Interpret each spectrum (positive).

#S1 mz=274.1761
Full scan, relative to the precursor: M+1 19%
100.0762 | 100 "C5H10NO+";
274.1772 | 91 "precursor";
158.0815 | 71 "C7H12NO3+";
140.0710 | 34 "C7H10NO2+";
112.0397 | 10 "C5H6NO2+";
207.0380 | 10;
154.0346 | 9;
270.0098 | 9;
83.0856 | 9 "C6H11+";
104.1022 | 9
What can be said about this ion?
Likely formula C12H23N3O4 ([M+H]+, ion C12H24N3O4+). Class: Fatty Acyls. Estimated probability 0.95. It comes off at 2.8 min. Energy setting: 35.
Possible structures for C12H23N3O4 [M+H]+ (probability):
  20% CC(=O)NCCCNCCCNC(=O)CCC(=O)O (in silico)
  80% not listed

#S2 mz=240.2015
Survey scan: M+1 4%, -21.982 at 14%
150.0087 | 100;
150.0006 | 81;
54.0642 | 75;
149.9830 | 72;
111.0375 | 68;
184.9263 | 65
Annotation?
Unassigned. It comes off at 2.9 min. Energy setting: 35.

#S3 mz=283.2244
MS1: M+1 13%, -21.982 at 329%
283.2255 | 100 "precursor";
69.0701 | 26 "C5H9+";
57.0702 | 15 "C4H9+";
55.0545 | 12 "C4H7+";
81.0702 | 12 "C6H9+";
85.1014 | 9 "C6H13+";
167.9188 | 8;
83.0858 | 8 "C6H11+";
122.0480 | 8;
176.1909 | 8;
135.0994 | 7;
165.0922 | 7;
59.9186 | 7;
54.0190 | 7
What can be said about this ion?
Likely formula C15H32O3 ([M+Na]+, ion C15H32NaO3+). Class: Organooxygen compounds. Another ion of the same compound would help confirm this. Estimated probability 0.90. It comes off at 3.1 min. Energy setting: 35.

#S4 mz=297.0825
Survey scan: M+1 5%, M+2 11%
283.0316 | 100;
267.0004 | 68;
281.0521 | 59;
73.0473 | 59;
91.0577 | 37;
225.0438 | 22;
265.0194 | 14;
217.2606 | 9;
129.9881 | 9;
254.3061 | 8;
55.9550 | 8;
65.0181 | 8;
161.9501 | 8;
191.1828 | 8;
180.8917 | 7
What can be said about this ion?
No annotation. It comes off at 3.2 min. Energy setting: 35.

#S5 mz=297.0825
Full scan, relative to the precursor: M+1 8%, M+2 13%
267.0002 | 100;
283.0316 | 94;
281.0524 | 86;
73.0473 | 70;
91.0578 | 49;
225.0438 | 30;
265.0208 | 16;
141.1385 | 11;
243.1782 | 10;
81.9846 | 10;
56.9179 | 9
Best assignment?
Not annotated. It comes off at 3.3 min. Energy setting: 35.

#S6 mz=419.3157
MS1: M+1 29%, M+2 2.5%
149.0240 | 100 "C8H5O3+";
71.0859 | 64 "C5H11+";
85.1017 | 29 "C6H13+";
57.0702 | 29 "C4H9+";
167.0342 | 7 "C8H7O4+";
155.1578 | 6;
95.1295 | 5;
190.1637 | 5;
61.0606 | 5;
101.1026 | 5;
98.0728 | 5;
134.9796 | 5;
190.8992 | 5;
69.0000 | 4
Annotation?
Best formula C26H42O4 as [M+H]+; not identified further. It comes off at 3.5 min. Energy setting: 35.

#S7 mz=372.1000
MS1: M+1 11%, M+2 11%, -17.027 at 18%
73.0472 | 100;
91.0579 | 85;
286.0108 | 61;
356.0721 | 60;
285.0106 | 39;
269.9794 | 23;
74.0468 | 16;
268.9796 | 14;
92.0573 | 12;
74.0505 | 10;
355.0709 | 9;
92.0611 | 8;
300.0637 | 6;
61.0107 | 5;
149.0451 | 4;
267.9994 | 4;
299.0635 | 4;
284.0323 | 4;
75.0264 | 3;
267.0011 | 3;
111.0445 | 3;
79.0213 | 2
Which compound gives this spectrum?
Not annotated. It comes off at 3.6 min. Energy setting: 35.

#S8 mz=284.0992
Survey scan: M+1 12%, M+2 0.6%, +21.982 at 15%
152.0574 | 100 "C5H6N5O+";
153.0413 | 7 "C5H5N4O2+";
135.0307 | 3
What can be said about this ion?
Likely formula C10H13N5O5 ([M+H]+, ion C10H14N5O5+). Class: Purine nucleosides. Estimated probability 1.00. It comes off at 3.9 min. Energy setting: 35.
Possible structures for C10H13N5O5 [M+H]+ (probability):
  43% Guanosine, Nc1nc2c(ncn2C2OC(CO)C(O)C2O)c(=O)[nH]1
  57% not listed

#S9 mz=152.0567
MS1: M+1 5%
152.0573 | 100 "precursor";
110.0352 | 31 "C4H4N3O+ (CH2N2 lost)";
135.0307 | 24 "C5H3N4O+ (NH3 lost)";
59.0493 | 11;
87.0702 | 8;
82.0806 | 8
Identity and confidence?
The ion is C5H6N5O+. Estimated probability 1.00. It comes off at 3.9 min. Energy setting: 35.

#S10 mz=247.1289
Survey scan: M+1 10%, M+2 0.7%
72.0812 | 100 "C4H10N+ valine immonium";
148.0610 | 19 "C5H10NO4+ (C5H9NO lost)";
84.0448 | 8 "C4H6NO+";
55.0546 | 7 "C4H7+";
130.0505 | 6 "C5H8NO3+";
102.0555 | 4 "C4H8NO2+"
Which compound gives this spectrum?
Val-Glu, C10H18N2O5, [M+H]+, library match (level 2). SMILES CC(C)C(N)C(=O)NC(CCC(=O)O)C(=O)O. It comes off at 3.9 min. Energy setting: 35.

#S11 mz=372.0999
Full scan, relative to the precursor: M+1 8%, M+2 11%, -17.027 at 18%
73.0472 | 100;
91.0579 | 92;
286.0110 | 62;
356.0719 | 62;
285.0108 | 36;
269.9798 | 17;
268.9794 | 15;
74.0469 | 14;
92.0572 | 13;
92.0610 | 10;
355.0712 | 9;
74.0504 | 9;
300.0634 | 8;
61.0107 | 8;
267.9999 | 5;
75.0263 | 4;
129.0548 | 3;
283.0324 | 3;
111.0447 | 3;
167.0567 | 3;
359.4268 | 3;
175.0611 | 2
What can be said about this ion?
Unassigned. It comes off at 4.0 min. Energy setting: 35.

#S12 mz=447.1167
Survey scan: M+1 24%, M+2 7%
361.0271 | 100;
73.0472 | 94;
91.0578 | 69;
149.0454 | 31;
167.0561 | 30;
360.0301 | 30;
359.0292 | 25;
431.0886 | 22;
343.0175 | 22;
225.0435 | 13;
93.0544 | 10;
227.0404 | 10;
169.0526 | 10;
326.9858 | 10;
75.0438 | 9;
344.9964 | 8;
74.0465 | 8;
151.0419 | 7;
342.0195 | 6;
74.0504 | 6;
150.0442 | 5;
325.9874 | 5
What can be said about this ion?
Unassigned. It comes off at 4.2 min. Energy setting: 35.

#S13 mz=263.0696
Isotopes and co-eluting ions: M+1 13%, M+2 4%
142.0328 | 100 "C6H8NOS+";
80.0501 | 28 "C5H6N+";
170.0276 | 26 "C7H8NO2S+ (C2H7NO3 lost)";
85.0287 | 21 "C4H5O2+";
114.0376 | 18 "C5H8NS+";
263.0701 | 11 "precursor";
160.0432 | 9 "C6H10NO2S+";
97.0113 | 9 "C5H5S+";
84.0447 | 8 "C4H6NO+";
59.0494 | 8 "C3H7O+";
116.0167 | 7 "C4H6NOS+";
199.0543 | 6 "C8H11N2O2S+ (CH2O2 + H2O lost)";
58.9953 | 6 "C2H3S+";
96.0449 | 6 "C5H6NO+";
76.0218 | 6 "C2H6NS+";
57.0700 | 5 "C4H9+";
250.9716 | 5;
54.0463 | 4;
112.0627 | 4
Identity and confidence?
The ion is C9H15N2O5S+. Estimated probability 0.99. It comes off at 4.3 min. Energy setting: 35.
Possible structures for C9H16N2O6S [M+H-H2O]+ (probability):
  16% O=C(O)CCC(O)NC(CS)C(=O)NCC(=O)O (in silico)
  84% not listed

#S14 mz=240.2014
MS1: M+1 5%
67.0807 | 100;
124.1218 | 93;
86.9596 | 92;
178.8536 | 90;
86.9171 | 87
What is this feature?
No annotation. It comes off at 4.3 min. Energy setting: 35.

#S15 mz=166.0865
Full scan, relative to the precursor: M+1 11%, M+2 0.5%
120.0815 | 100 "C8H10N+ phenylalanine immonium";
103.0549 | 29 "C8H7+ (CH5NO2 lost)";
93.0704 | 5 "C7H9+ (C2H3NO2 lost)";
79.0547 | 3 "C6H7+ (C3H5NO2 lost)";
95.0497 | 3 "C6H7O+ (C3H5NO lost)";
91.0548 | 3 "C7H7+ benzyl/tropylium";
131.0498 | 2
What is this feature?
C9H11NO2, seen as [M+H]+. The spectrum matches Phenylalanine, NC(Cc1ccccc1)C(=O)O (MSI level 2). It comes off at 4.5 min. Energy setting: 35.

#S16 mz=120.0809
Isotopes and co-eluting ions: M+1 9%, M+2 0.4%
120.0813 | 100 "precursor";
103.0547 | 73 "C8H7+ (NH3 lost)";
95.0496 | 26;
91.0547 | 19 "C7H7+ (CH3N lost)";
77.0389 | 18 "C6H5+ (C2H5N lost)";
93.0702 | 11 "C7H9+ (HCN lost)";
105.0453 | 6;
81.0874 | 4
Which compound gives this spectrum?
The ion is C8H10N+. Possibly formed in the source. Estimated probability 1.00. It comes off at 4.5 min. Energy setting: 35.

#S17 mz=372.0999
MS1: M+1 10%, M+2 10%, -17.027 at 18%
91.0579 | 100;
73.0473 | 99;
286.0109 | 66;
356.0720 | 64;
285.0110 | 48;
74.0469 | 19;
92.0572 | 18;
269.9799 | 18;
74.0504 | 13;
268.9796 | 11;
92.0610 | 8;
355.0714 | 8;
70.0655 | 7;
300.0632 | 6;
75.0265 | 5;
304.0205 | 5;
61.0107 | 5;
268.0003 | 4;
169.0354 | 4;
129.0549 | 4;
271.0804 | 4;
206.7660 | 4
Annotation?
No confident match or formula. It comes off at 4.5 min. Energy setting: 35.

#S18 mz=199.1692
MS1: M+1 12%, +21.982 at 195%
69.0703 | 100 "C5H9+";
111.1174 | 31 "C8H15+ (C4H8O2 lost)";
55.0546 | 17 "C4H7+";
74.0967 | 8;
83.0858 | 7 "C6H11+";
57.0702 | 6 "C4H9+";
67.0545 | 4 "C5H7+";
81.0701 | 4 "C6H9+";
184.9702 | 4;
168.9749 | 4;
71.0494 | 3;
106.9642 | 3;
100.0762 | 2;
159.0951 | 2;
72.0370 | 2
Annotation?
The ion is C12H23O2+. Estimated probability 1.00. It comes off at 4.5 min. Energy setting: 35.

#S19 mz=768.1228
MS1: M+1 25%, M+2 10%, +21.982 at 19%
261.1277 | 100;
428.0376 | 28;
136.0620 | 22;
159.0592 | 10 "C6H11N2OS+";
88.0220 | 10 "C3H6NS+";
132.0481 | 8 "C5H10NOS+";
121.1187 | 6;
479.6781 | 6;
66.0408 | 5;
166.9659 | 5;
99.8910 | 5;
72.0444 | 5 "C3H6NO+";
277.9109 | 5;
459.3495 | 5;
79.0719 | 5;
137.9088 | 5;
68.9840 | 5;
257.2311 | 5
Which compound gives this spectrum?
Level 3: C21H36N7O16P3S | [M+H]+ | Coenzyme a or isomer | CC(C)(COP(=O)(O)OP(=O)(O)OCC1OC(n2cnc3c(N)ncnc32)C(O)C1OP(=O)(O)O)C(O)C(=O)NCCC(=O)NCCS. It comes off at 4.6 min. Energy setting: 35.

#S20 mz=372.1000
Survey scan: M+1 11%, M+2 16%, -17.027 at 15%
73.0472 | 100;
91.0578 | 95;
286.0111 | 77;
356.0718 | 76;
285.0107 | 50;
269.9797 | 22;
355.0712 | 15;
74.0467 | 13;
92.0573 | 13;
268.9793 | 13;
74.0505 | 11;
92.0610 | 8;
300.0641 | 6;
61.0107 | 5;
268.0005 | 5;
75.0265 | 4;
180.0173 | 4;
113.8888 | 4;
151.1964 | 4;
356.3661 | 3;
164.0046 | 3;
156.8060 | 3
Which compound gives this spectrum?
Not annotated. It comes off at 4.7 min. Energy setting: 35.

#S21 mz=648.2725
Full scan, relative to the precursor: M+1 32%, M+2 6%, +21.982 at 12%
191.1034 | 100 "C7H15N2O4+";
128.0712 | 88 "C6H10NO2+";
648.2748 | 75 "precursor";
320.1463 | 70 "C12H22N3O7+";
138.0555 | 69 "C7H8NO2+";
463.2054 | 47;
301.1407 | 40 "C13H21N2O6+";
173.0927 | 35 "C7H13N2O3+";
168.0663 | 22 "C8H10NO3+";
257.1144 | 22 "C11H17N2O5+";
186.0770 | 20 "C8H12NO4+";
329.1360 | 17 "C14H21N2O7+";
144.0658 | 16 "C6H10NO3+";
126.0554 | 14 "C6H8NO2+";
174.0767 | 12 "C7H12NO4+";
302.1360 | 11 "C12H20N3O6+";
258.0987 | 6 "C11H16NO6+";
239.1038 | 6 "C11H15N2O4+";
116.0709 | 6 "C5H10NO2+";
84.0448 | 5 "C4H6NO+";
82.0654 | 5 "C5H8N+";
193.0987 | 5 "C10H13N2O2+"
Identity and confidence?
Likely formula C26H41N5O14 ([M+H]+, ion C26H42N5O14+). Estimated probability 0.80. It comes off at 4.7 min. Energy setting: 35.
Possible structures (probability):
  21% CC(=O)NC1C2OCC(O2)C(O)C1OC(C)C(=O)NC(C)C(=O)NC(CCC(=O)NC(CCCC(N)C(=O)O)C(=O)O)C(=O)O as [M+H]+
  13% CC(=O)NC1C(O)OC(CO)C(O)C1OC(C)C(=O)NC(C)C(=O)NC(CCC(=O)NC(CCCC(N)C(=O)O)C(=O)O)C(=O)O as [M+H-H2O]+
  66% not listed

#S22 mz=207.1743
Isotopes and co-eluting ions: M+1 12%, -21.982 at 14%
207.1750 | 100 "precursor";
69.0701 | 78 "C5H9+";
149.9949 | 43;
133.1017 | 43 "C10H13+ (C4H10O lost)";
109.1015 | 40 "C8H13+ (C6H10O lost)";
119.0862 | 39 "C9H11+ (C5H12O lost)";
149.9775 | 34;
150.0029 | 29;
55.0545 | 27 "C4H7+";
73.0652 | 26 "C4H9O+";
149.9698 | 24;
96.0474 | 23;
95.0488 | 23 "C6H7O+";
97.0650 | 20 "C6H9O+";
99.9645 | 20;
137.0966 | 20 "C9H13O+ (C5H10 lost)"
Annotation?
The ion is C14H23O+. Estimated probability 0.95. It comes off at 4.8 min. Energy setting: 35.
Possible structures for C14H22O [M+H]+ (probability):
  13% delta-Methylionone, CC(=O)C(C)=CC1=C(C)CCCC1(C)C
  8% Mayurone, CC1(C)CCCC2(C)CCC(=O)C3CC312
  8% 4-(1,5-Dimethylhex-4-enyl)cyclohex-2-enone, CC(C)=CCCC(C)C1C=CC(=O)CC1
  71% not listed

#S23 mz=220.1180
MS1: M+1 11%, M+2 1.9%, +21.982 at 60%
90.0554 | 100 "C3H8NO2+";
220.1186 | 27 "precursor";
202.1082 | 24 "C9H16NO4+ (H2O lost)";
184.0980 | 23 "C9H14NO3+ (2 H2O lost)";
124.0760 | 19 "C7H10NO+ (C2H8O4 lost)";
98.0239 | 17 "C4H4NO2+";
72.0446 | 14 "C3H6NO+";
70.0291 | 13 "C3H4NO+";
95.0494 | 11 "C6H7O+";
116.0347 | 11 "C4H6NO3+";
85.0651 | 11 "C5H9O+";
57.0701 | 11 "C4H9+";
69.0701 | 10 "C5H9+";
67.0544 | 8 "C5H7+";
96.0812 | 6 "C6H10N+";
174.1129 | 6 "C8H16NO3+ (CH2O2 lost)";
59.0494 | 6 "C3H7O+";
142.0866 | 6 "C7H12NO2+ (C2H6O3 lost)";
93.0893 | 5;
73.0286 | 5 "C3H5O2+";
210.0211 | 5;
54.0431 | 4
What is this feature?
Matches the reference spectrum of pantothenic acid. Formula C9H17NO5, ion [M+H]+, structure C(=O)(O)CCNC(=O)C(O)C(C)(C)CO. (Organic oxygen compounds > Organooxygen compounds). It comes off at 4.9 min. Energy setting: 35.

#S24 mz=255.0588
69.0703 | 100 "C5H9+";
57.0702 | 56 "C4H9+";
55.0545 | 52 "C4H7+";
135.1173 | 41;
81.0703 | 40 "C6H9+";
225.0439 | 38;
107.0858 | 37;
71.0859 | 33 "C5H11+";
255.0599 | 30 "precursor";
109.1016 | 30;
149.1330 | 28;
213.1097 | 26;
130.1591 | 25;
83.0859 | 25 "C6H11+";
205.1121 | 24;
56.9986 | 21
Which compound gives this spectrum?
The ion is C8H12N2NaO6+. Another ion of the same compound would help confirm this. Estimated probability 0.95. It comes off at 5.1 min. Energy setting: 35.

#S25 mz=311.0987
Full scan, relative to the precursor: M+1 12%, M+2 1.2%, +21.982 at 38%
137.0464 | 100 "C5H5N4O+"
What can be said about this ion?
Likely formula C12H14N4O6 ([M+H]+, ion C12H15N4O6+). Class: Purine nucleosides. Estimated probability 1.00. It comes off at 5.2 min. Energy setting: 35.
Possible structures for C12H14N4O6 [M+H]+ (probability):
  28% CC(=O)OCC1OC(n2cnc3c(=O)[nH]cnc32)C(O)C1O
  72% not listed

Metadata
Species: Vibrio cholerae
MS platform: Thermo Fusion Orbitrap
Sample metadata: material: bacterial cells; method: rp pos; strain: N16961 background; factor: mutanat; sample source: Bacterial origin
Project: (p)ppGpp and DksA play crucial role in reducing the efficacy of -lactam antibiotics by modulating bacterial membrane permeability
